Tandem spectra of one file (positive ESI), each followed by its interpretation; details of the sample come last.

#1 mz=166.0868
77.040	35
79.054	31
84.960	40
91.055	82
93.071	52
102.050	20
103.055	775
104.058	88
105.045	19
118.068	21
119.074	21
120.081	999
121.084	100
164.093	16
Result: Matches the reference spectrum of Phenylalanine. Formula C9H11NO2, ion [M+H]+, structure NC(Cc1ccccc1)C(=O)O. Compound class: Carboxylic acids and derivatives. RT = 30 s.
Peak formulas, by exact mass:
120.081 C8H10N+ phenylalanine immonium
103.055 C8H7+
93.071 C7H9+ from *Cc1ccccc1
91.055 C7H7+ benzyl/tropylium
79.054 C6H7+ from *c1ccccc1

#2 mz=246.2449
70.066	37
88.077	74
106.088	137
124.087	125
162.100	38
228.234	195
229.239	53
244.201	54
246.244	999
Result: Ion formula C14H32NO2+; adduct and structure open. Likely class: Fatty Acyls. (p = 1.00). RT = 276 s.
Peak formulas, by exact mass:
246.244 precursor
228.234 C14H30NO+

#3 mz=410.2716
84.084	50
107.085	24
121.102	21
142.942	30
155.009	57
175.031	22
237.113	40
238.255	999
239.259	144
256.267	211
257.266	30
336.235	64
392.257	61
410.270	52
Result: Lipid LPE O-14:1 (C19H40NO6P, [M+H]+); chains and positions are not fixed. (p = 0.92). RT = 358 s.
Peak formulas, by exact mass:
410.270 precursor
392.257 C19H39NO5P+
336.235 C16H35NO4P+
256.267 C16H34NO+
238.255 C16H32N+

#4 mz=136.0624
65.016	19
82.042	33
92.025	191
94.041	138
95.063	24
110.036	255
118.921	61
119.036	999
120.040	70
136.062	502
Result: Ion formula C5H6N5+; adduct and structure open. Likely class: Imidazopyrimidines. (p = 1.00). RT = 16 s.
Peak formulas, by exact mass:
136.062 precursor
119.036 C5H3N4+
94.041 C4H4N3+
92.025 C4H2N3+

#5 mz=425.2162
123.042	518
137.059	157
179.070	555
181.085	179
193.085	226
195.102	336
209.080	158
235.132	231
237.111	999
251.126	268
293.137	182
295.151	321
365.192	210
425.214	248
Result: Likely formula C20H34O8 ([M+Na]+, ion C20H34NaO8+). (p = 0.90). RT = 709 s.
Peak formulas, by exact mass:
425.214 precursor
365.192 C18H30NaO6+
295.151 C14H24NaO5+
293.137 C14H22NaO5+
251.126 C12H20NaO4+
237.111 C11H18NaO4+
235.132 C12H20NaO3+
193.085 C9H14NaO3+
181.085 C8H14NaO3+
179.070 C8H12NaO3+
123.042 C5H8NaO2+

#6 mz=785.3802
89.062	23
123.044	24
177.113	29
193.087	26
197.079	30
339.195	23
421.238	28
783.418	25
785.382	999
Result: Unassigned. RT = 407 s

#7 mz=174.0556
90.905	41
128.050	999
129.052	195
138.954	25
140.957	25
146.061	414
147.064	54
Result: Ion formula C10H8NO2+; adduct and structure open. Likely class: Indoles and derivatives. (p = 1.00). RT = 82 s.
Peak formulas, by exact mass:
146.061 C9H8NO+
128.050 C9H6N+
Candidates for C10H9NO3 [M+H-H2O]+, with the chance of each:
30% (2-oxo-2,3-dihydro-1H-indol-3-yl)acetic acid, O=C(O)CC1C(O)=Nc2ccccc21
70% something else

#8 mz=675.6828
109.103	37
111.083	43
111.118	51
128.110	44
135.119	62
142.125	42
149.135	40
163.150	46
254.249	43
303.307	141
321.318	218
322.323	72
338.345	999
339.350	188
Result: Ion formula C44H87N2O2+; adduct and structure open. Likely class: Fatty Acyls. (p = 0.99). RT = 548 s.
Peak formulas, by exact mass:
338.345 C22H44NO+
321.318 C22H41O+
303.307 C22H39+
254.249 C16H32NO+
163.150 C12H19+
142.125 C8H16NO+
135.119 C10H15+
111.118 C8H15+
111.083 C7H11O+

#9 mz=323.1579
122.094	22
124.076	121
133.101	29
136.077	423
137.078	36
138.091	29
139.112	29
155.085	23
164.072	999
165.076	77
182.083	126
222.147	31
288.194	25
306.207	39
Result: Ion formula C16H23N2O5+; adduct and structure open. (p = 0.98). RT = 195 s.
Peak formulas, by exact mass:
182.083 C9H12NO3+
164.072 C9H10NO2+
136.077 C8H10NO+
124.076 C7H10NO+

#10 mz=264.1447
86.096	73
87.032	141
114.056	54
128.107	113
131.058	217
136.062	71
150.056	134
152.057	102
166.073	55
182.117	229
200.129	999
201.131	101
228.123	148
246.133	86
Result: Likely formula C11H21NO6 ([M+H]+, ion C11H22NO6+). Likely class: Carboxylic acids and derivatives. (p = 0.97). RT = 24 s.
Peak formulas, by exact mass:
246.133 C11H20NO5+
228.123 C11H18NO4+
200.129 C10H18NO3+
182.117 C10H16NO2+
166.073 C5H12NO5+
152.057 C4H10NO5+
150.056 C8H8NO2+
136.062 C4H10NO4+
128.107 C7H14NO+
114.056 C5H8NO2+
86.096 C5H12N+
Candidates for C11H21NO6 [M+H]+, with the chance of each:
19% CC(C)CC(NCC(=O)C(O)C(O)CO)C(=O)O
16% CC(C)CC(NCC1(O)OCC(O)C1O)C(=O)O (in silico)
65% something else

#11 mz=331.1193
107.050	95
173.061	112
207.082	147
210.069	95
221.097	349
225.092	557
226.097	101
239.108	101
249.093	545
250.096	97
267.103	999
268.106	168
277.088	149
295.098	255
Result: Likely formula C18H18O6 ([M+H]+, ion C18H19O6+). (p = 1.00). RT = 222 s.
Peak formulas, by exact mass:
295.098 C18H15O4+
277.088 C18H13O3+
267.103 C17H15O3+
249.093 C17H13O2+
239.108 C16H15O2+
225.092 C15H13O2+
221.097 C16H13O+
207.082 C15H11O+
173.061 C11H9O2+
107.050 C7H7O+

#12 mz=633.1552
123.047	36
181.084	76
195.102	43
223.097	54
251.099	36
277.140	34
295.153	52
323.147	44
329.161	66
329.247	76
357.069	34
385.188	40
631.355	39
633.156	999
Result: Unassigned. RT = 532 s

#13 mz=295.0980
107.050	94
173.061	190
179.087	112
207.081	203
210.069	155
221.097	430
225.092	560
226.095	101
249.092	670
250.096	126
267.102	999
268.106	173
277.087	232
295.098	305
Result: Ion formula C18H15O4+; adduct and structure open. (p = 1.00). RT = 222 s.
Peak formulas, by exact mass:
295.098 precursor
277.087 C18H13O3+
267.102 C17H15O3+
249.092 C17H13O2+
225.092 C15H13O2+
221.097 C16H13O+
207.081 C15H11O+
179.087 C14H11+
173.061 C11H9O2+
107.050 C7H7O+

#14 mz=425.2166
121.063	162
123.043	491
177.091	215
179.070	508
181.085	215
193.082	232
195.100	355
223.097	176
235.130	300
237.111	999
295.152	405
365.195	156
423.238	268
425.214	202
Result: Likely formula C20H34O8 ([M+Na]+, ion C20H34NaO8+). (p = 0.90). RT = 707 s.
Peak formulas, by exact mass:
425.214 precursor
365.195 C18H30NaO6+
295.152 C14H24NaO5+
237.111 C11H18NaO4+
235.130 C12H20NaO3+
195.100 C9H16NaO3+
181.085 C8H14NaO3+
123.043 C5H8NaO2+
121.063 C6H10NaO+

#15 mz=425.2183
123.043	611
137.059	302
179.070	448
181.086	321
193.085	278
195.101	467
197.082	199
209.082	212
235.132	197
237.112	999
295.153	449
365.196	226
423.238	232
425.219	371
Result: Likely formula C20H34O8 ([M+Na]+, ion C20H34NaO8+). (p = 0.90). RT = 613 s.
Peak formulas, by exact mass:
425.219 precursor
365.196 C18H30NaO6+
295.153 C14H24NaO5+
235.132 C12H20NaO3+
197.082 C10H13O4+
193.085 C9H14NaO3+
137.059 C6H10NaO2+
123.043 C5H8NaO2+

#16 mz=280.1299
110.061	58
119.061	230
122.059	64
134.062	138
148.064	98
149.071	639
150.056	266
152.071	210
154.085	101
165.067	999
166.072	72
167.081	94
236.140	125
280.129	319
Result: Ion formula C13H18N3O4+; adduct and structure open. (p = 0.93). RT = 156 s.
Peak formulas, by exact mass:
280.129 precursor
236.140 C12H18N3O2+
167.081 C8H11N2O2+
165.067 C8H9N2O2+
152.071 C8H10NO2+
150.056 C8H8NO2+
149.071 C8H9N2O+
134.062 C8H8NO+
119.061 C7H7N2+
110.061 C6H8NO+
Candidates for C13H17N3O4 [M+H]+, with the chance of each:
12% Cc1ncc(CO)c(C=NN2CCCC2C(=O)O)c1O (in silico)
88% something else

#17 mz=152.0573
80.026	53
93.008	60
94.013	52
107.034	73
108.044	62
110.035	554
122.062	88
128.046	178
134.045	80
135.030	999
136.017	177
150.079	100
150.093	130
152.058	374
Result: Ion formula C5H6N5O+; adduct and structure open. Likely class: Imidazopyrimidines. (p = 1.00). RT = 25 s.
Peak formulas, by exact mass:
152.058 precursor
135.030 C5H3N4O+
110.035 C4H4N3O+
93.008 C4HN2O+

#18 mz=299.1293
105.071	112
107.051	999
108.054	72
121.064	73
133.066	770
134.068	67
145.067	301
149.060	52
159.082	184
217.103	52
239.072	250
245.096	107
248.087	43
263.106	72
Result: Level 3: C18H18O4 | [M+H]+ | Enterolactone or isomer | O=C1OCC(Cc2cccc(O)c2)C1Cc1cccc(O)c1. Belongs to Furanoid lignans. RT = 268 s.
Peak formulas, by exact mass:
263.106 C18H15O2+
245.096 C18H13O+
217.103 C17H13+
159.082 C11H11O+
149.060 C9H9O2+
145.067 C10H9O+
133.066 C9H9O+
121.064 C8H9O+
107.051 C7H7O+
105.071 C8H9+

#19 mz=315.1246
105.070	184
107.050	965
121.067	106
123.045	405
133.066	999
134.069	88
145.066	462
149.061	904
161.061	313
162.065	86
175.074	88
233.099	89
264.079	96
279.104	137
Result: Likely formula C18H18O5 ([M+H]+, ion C18H19O5+). Likely class: Furanoid lignans. (p = 0.92). RT = 230 s.
Peak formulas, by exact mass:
279.104 C18H15O3+
233.099 C17H13O+
161.061 C10H9O2+
149.061 C9H9O2+
145.066 C10H9O+
133.066 C9H9O+
123.045 C7H7O2+
121.067 C8H9O+
107.050 C7H7O+
105.070 C8H9+
Candidates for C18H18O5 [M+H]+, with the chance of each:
21% 5-Hydroxyenterolactone, O=C1OCC(Cc2cccc(O)c2)C1Cc1cc(O)cc(O)c1
10% 4'-Hydroxyenterolactone, O=C1OCC(Cc2ccc(O)c(O)c2)C1Cc1cccc(O)c1
8% 4-Hydroxyenterolactone, O=C1OCC(Cc2cccc(O)c2)C1Cc1ccc(O)c(O)c1
4% 2-Hydroxyenterolactone, O=C1OCC(Cc2cccc(O)c2)C1Cc1cccc(O)c1O
4% 6-Hydroxyenterolactone, O=C1OCC(Cc2cccc(O)c2)C1Cc1cc(O)ccc1O
53% something else

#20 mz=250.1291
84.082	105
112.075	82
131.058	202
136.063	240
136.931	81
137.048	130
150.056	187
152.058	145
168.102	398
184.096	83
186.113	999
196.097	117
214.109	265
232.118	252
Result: Likely formula C10H19NO6 ([M+H]+, ion C10H20NO6+). (p = 0.95). RT = 17 s.
Peak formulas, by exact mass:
232.118 C10H18NO5+
214.109 C10H16NO4+
196.097 C10H14NO3+
186.113 C9H16NO3+
184.096 C9H14NO3+
168.102 C9H14NO2+
152.058 C4H10NO5+
150.056 C8H8NO2+
112.075 C6H10NO+
84.082 C5H10N+

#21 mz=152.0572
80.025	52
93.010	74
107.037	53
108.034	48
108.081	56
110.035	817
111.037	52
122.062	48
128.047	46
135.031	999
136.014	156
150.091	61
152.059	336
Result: Ion formula C5H6N5O+; adduct and structure open. Likely class: Imidazopyrimidines. (p = 1.00). RT = 24 s.
Peak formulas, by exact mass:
152.059 precursor
135.031 C5H3N4O+
110.035 C4H4N3O+
107.037 C4H3N4+
93.010 C4HN2O+
80.025 C3H2N3+

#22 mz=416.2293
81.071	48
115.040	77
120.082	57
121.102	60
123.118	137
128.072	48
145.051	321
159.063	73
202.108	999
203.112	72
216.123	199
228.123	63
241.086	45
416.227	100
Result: Likely formula C20H33NO8 ([M+H]+, ion C20H34NO8+). (p = 0.92). RT = 183 s.
Peak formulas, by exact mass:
416.227 precursor
228.123 C11H18NO4+
216.123 C10H18NO4+
202.108 C9H16NO4+
145.051 C6H9O4+
128.072 C6H10NO2+
123.118 C9H15+
121.102 C9H13+
120.082 C8H10N+
115.040 C5H7O3+
81.071 C6H9+
Candidates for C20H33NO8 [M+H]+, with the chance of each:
21% COC(=O)CCC(=O)OC1CC(C)(C)N(CCOC(=O)CCC(=O)O)C(C)(C)C1 (in silico)
79% something else

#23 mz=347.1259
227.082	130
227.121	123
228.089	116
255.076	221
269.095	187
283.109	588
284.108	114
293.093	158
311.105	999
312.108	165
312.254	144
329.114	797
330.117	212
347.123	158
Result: Likely formula C17H18N2O6 ([M+H]+, ion C17H19N2O6+). (p = 0.91). RT = 206 s.
Peak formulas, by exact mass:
347.123 precursor
329.114 C17H17N2O5+
311.105 C17H15N2O4+
293.093 C17H13N2O3+
283.109 C16H15N2O3+
269.095 C15H13N2O3+
255.076 C14H11N2O3+
228.089 C10H14NO5+
227.121 C14H15N2O+
227.082 C13H11N2O2+

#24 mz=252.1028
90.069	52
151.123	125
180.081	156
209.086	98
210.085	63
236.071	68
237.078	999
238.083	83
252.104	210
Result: Likely formula C16H13NO2 ([M+H]+, ion C16H14NO2+). (p = 0.86). RT = 159 s.
Peak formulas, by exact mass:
252.104 precursor
236.071 C15H10NO2+
180.081 C13H10N+

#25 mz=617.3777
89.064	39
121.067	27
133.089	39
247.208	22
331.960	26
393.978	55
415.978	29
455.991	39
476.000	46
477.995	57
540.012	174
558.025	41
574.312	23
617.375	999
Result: Unassigned. RT = 416 s

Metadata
Organism: Ceratotherium simum simum
Mass spectrometer: maXis
Preparation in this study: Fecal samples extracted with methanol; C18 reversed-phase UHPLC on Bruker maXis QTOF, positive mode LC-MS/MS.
Material: feces
Extract: methanol
Method: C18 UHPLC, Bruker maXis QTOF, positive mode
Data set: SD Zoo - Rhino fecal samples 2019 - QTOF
Tags: rhino, transition, fecal metabolome
